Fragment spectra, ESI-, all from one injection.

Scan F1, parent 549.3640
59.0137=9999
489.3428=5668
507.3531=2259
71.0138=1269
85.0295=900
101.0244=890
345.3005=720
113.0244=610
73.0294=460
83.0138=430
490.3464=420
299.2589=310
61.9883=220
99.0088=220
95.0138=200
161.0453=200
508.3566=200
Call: Composition C28H53O10-; not identified further. CE 27.5.
Peak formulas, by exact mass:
- 113.0244 C5H5O3-
- 101.0244 C4H5O3-
- 85.0295 C4H5O2-
- 83.0138 C4H3O2-
- 73.0294 C3H5O2-
- 71.0138 C3H3O2-
- 59.0137 C2H3O2-

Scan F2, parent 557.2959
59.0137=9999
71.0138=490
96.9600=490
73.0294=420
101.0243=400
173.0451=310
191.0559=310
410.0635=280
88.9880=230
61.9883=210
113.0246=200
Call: Ion formula probably C28H45O11-. CE 27.5.
Peak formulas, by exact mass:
- 101.0243 C4H5O3-
- 73.0294 C3H5O2-
- 71.0138 C3H3O2-
- 59.0137 C2H3O2-

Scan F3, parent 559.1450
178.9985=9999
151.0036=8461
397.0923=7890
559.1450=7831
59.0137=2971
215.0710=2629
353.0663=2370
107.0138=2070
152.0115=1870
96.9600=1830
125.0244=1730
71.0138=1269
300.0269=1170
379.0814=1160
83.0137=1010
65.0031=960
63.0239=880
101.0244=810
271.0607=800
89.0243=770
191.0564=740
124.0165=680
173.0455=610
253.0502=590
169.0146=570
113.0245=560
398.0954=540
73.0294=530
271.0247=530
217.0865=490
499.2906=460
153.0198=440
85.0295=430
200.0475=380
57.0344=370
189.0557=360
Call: C27H27O13-; most likely C27H28O13 as [M-H]-. No structure assigned. CE 27.5.
Peak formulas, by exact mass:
- 559.1450 C27H27O13- (precursor)
- 353.0663 C19H13O7-
- 215.0710 C13H11O3-
- 191.0564 C7H11O6-
- 173.0455 C7H9O5-
- 169.0146 C7H5O5-
- 153.0198 C7H5O4-
- 152.0115 C7H4O4-•
- 125.0244 C6H5O3-
- 113.0245 C5H5O3-
- 101.0244 C4H5O3-
- 89.0243 C3H5O3-
- 85.0295 C4H5O2-
- 83.0137 C4H3O2-
- 73.0294 C3H5O2-
- 71.0138 C3H3O2-
- 65.0031 C4HO-
- 63.0239 C5H3-
- 59.0137 C2H3O2-

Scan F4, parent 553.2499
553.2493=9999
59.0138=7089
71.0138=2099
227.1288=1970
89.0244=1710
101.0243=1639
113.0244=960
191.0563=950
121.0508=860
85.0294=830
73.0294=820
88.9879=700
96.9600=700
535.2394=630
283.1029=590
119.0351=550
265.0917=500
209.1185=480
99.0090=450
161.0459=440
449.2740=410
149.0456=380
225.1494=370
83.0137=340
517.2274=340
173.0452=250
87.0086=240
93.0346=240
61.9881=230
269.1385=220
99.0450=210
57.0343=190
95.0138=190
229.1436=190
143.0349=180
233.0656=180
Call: C24H41O14-; most likely C24H42O14 as [M-H]-. No structure assigned. CE 27.5.
Peak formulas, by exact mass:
- 553.2493 C24H41O14- (precursor)
- 535.2394 C24H39O13-
- 227.1288 C12H19O4-
- 225.1494 C13H21O3-
- 209.1185 C12H17O3-
- 191.0563 C7H11O6-
- 161.0459 C6H9O5-
- 149.0456 C5H9O5-
- 121.0508 C4H9O4-
- 119.0351 C4H7O4-
- 113.0244 C5H5O3-
- 101.0243 C4H5O3-
- 99.0090 C4H3O3-
- 89.0244 C3H5O3-
- 88.9879 C2HO4-
- 85.0294 C4H5O2-
- 83.0137 C4H3O2-
- 73.0294 C3H5O2-
- 71.0138 C3H3O2-
- 59.0138 C2H3O2-

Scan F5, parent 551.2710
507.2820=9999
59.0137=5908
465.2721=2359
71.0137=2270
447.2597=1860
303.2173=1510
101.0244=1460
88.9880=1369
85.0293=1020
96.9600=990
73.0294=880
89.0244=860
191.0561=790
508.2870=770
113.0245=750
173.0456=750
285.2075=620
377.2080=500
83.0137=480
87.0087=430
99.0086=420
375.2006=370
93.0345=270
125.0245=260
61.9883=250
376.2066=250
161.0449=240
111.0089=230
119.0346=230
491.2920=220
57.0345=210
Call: Composition C25H43O13-; not identified further. CE 27.5.
Peak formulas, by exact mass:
- 507.2820 C24H43O11-
- 465.2721 C22H41O10-
- 447.2597 C22H39O9-
- 285.2075 C16H29O4-
- 191.0561 C7H11O6-
- 173.0456 C7H9O5-
- 113.0245 C5H5O3-
- 101.0244 C4H5O3-
- 99.0086 C4H3O3-
- 89.0244 C3H5O3-
- 88.9880 C2HO4-
- 87.0087 C3H3O3-
- 85.0293 C4H5O2-
- 83.0137 C4H3O2-
- 73.0294 C3H5O2-
- 71.0137 C3H3O2-
- 59.0137 C2H3O2-

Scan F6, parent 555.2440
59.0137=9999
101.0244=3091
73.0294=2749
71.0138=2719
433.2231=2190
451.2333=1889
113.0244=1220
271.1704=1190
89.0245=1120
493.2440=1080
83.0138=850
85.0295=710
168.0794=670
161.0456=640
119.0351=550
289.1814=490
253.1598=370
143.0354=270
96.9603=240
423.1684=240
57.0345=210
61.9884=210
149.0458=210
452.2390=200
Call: Composition C27H39O12-; not identified further. CE 27.5.
Peak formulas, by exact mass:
- 493.2440 C26H37O9-
- 451.2333 C24H35O8-
- 433.2231 C24H33O7-
- 289.1814 C18H25O3-
- 271.1704 C18H23O2-
- 161.0456 C6H9O5-
- 119.0351 C4H7O4-
- 113.0244 C5H5O3-
- 101.0244 C4H5O3-
- 89.0245 C3H5O3-
- 85.0295 C4H5O2-
- 83.0138 C4H3O2-
- 73.0294 C3H5O2-
- 71.0138 C3H3O2-
- 59.0137 C2H3O2-

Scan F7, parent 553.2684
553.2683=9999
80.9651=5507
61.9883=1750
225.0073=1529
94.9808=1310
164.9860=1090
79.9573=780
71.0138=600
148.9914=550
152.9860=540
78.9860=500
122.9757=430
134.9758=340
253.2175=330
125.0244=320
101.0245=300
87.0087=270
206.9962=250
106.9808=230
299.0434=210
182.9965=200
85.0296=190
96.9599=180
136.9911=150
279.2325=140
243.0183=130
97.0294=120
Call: Composition C25H45O11S-; not identified further. Likely class: Glycerolipids. CE 27.5.
Peak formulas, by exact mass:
- 553.2683 C25H45O11S- (precursor)
- 253.2175 C16H29O2-
- 225.0073 C6H9O7S-
- 164.9860 C4H5O5S-
- 152.9860 C3H5O5S-
- 148.9914 C4H5O4S-
- 134.9758 C3H3O4S-
- 125.0244 C6H5O3-
- 122.9757 C2H3O4S-
- 106.9808 C2H3O3S-
- 101.0245 C4H5O3-
- 94.9808 CH3O3S-
- 87.0087 C3H3O3-
- 80.9651 HO3S-
- 78.9860 CH3O2S-
- 71.0138 C3H3O2-

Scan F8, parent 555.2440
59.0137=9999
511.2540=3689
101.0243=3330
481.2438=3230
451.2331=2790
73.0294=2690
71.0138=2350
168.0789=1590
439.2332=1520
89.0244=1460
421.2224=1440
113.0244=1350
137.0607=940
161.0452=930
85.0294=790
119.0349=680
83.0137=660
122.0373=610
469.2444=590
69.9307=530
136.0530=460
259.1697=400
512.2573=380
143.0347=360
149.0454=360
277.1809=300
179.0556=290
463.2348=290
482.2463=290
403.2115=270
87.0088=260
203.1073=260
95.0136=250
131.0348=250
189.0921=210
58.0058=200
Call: Composition C27H39O12-; not identified further. CE 27.5.
Peak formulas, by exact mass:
- 481.2438 C25H37O9-
- 469.2444 C24H37O9-
- 168.0789 C9H12O3-•
- 161.0452 C6H9O5-
- 137.0607 C8H9O2-
- 119.0349 C4H7O4-
- 113.0244 C5H5O3-
- 101.0243 C4H5O3-
- 89.0244 C3H5O3-
- 85.0294 C4H5O2-
- 83.0137 C4H3O2-
- 73.0294 C3H5O2-
- 71.0138 C3H3O2-
- 59.0137 C2H3O2-

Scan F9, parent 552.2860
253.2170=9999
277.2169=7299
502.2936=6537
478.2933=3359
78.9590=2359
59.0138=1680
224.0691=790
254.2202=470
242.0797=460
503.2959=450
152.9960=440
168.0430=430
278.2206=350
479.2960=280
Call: Unassigned. CE 27.5.

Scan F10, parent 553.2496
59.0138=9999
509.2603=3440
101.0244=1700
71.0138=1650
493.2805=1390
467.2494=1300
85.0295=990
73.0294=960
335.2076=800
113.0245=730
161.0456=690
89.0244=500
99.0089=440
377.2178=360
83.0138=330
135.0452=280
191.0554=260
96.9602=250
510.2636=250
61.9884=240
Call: Ion formula probably C24H41O14-. CE 27.5.
Peak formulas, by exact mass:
- 509.2603 C23H41O12-
- 467.2494 C21H39O11-
- 335.2076 C16H31O7-
- 161.0456 C6H9O5-
- 113.0245 C5H5O3-
- 101.0244 C4H5O3-
- 99.0089 C4H3O3-
- 89.0244 C3H5O3-
- 85.0295 C4H5O2-
- 73.0294 C3H5O2-
- 71.0138 C3H3O2-
- 59.0138 C2H3O2-

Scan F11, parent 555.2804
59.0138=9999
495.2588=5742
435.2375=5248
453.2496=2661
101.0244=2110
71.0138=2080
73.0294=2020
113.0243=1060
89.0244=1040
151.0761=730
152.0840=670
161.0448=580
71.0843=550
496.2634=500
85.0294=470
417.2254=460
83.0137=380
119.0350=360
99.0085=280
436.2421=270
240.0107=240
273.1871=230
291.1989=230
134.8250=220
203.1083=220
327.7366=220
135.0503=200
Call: Composition C28H43O11-; not identified further. CE 27.5.
Peak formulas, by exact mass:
- 453.2496 C24H37O8-
- 151.0761 C9H11O2-
- 113.0243 C5H5O3-
- 101.0244 C4H5O3-
- 89.0244 C3H5O3-
- 85.0294 C4H5O2-
- 73.0294 C3H5O2-
- 71.0138 C3H3O2-
- 59.0138 C2H3O2-

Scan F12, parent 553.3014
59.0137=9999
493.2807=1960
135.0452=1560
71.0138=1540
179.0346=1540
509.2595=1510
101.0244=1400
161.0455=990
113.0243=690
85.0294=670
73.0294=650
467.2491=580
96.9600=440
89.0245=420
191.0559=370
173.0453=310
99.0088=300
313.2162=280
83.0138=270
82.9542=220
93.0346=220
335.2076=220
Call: Ion formula probably C29H45O10-. CE 27.5.
Peak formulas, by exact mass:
- 493.2807 C27H41O8-
- 179.0346 C9H7O4-
- 161.0455 C6H9O5-
- 135.0452 C8H7O2-
- 113.0243 C5H5O3-
- 101.0244 C4H5O3-
- 89.0245 C3H5O3-
- 85.0294 C4H5O2-
- 73.0294 C3H5O2-
- 71.0138 C3H3O2-
- 59.0137 C2H3O2-

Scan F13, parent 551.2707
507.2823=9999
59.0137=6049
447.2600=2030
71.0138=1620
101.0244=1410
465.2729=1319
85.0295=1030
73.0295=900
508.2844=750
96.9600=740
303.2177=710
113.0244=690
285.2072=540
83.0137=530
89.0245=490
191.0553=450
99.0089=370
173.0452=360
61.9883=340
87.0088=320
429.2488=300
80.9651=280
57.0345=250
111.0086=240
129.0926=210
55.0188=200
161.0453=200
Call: C25H43O13-; most likely C25H44O13 as [M-H]-. No structure assigned. CE 27.5.
Peak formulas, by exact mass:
- 507.2823 C24H43O11-
- 465.2729 C22H41O10-
- 447.2600 C22H39O9-
- 303.2177 C16H31O5-
- 285.2072 C16H29O4-
- 113.0244 C5H5O3-
- 101.0244 C4H5O3-
- 89.0245 C3H5O3-
- 85.0295 C4H5O2-
- 83.0137 C4H3O2-
- 73.0295 C3H5O2-
- 71.0138 C3H3O2-
- 59.0137 C2H3O2-

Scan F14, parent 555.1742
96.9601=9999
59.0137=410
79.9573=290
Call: Not annotated. CE 27.5.

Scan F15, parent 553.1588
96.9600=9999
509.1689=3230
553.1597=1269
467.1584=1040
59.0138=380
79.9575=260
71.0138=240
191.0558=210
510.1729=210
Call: C22H33O14S-; most likely C22H34O14S as [M-H]-. No structure assigned. CE 27.5.
Peak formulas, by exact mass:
- 553.1597 C22H33O14S- (precursor)
- 467.1584 C22H27O11-
- 96.9600 HO4S-

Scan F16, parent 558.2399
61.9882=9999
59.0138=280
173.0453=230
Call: No annotation. CE 27.5.

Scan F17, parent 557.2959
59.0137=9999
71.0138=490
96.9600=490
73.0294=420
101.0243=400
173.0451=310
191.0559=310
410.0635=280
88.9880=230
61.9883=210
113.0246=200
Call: Ion formula probably C28H45O11-. CE 27.5.
Peak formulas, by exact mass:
- 101.0243 C4H5O3-
- 73.0294 C3H5O2-
- 71.0138 C3H3O2-
- 59.0137 C2H3O2-

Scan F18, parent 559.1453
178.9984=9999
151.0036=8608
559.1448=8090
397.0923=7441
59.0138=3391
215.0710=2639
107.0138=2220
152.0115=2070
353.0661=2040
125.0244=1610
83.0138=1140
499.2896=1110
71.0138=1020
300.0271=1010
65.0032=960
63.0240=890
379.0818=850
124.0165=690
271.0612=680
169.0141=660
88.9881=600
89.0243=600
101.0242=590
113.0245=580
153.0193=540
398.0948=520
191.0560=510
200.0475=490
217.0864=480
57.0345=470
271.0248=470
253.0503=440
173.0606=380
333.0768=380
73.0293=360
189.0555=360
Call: C27H27O13-; most likely C27H28O13 as [M-H]-. No structure assigned. CE 27.5.
Peak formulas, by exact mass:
- 559.1448 C27H27O13- (precursor)
- 271.0612 C15H11O5-
- 253.0503 C15H9O4-
- 215.0710 C13H11O3-
- 191.0560 C7H11O6-
- 169.0141 C7H5O5-
- 153.0193 C7H5O4-
- 152.0115 C7H4O4-•
- 125.0244 C6H5O3-
- 113.0245 C5H5O3-
- 101.0242 C4H5O3-
- 89.0243 C3H5O3-
- 88.9881 C2HO4-
- 83.0138 C4H3O2-
- 71.0138 C3H3O2-
- 65.0032 C4HO-
- 63.0240 C5H3-
- 59.0138 C2H3O2-
- 57.0345 C3H5O-

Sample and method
Organism listed for the study: Calystegia hederacea
Instrument: Q Exactive
Data set: Reference metabolome of Calystegia hederacea, several tissues, redundant spectra removed
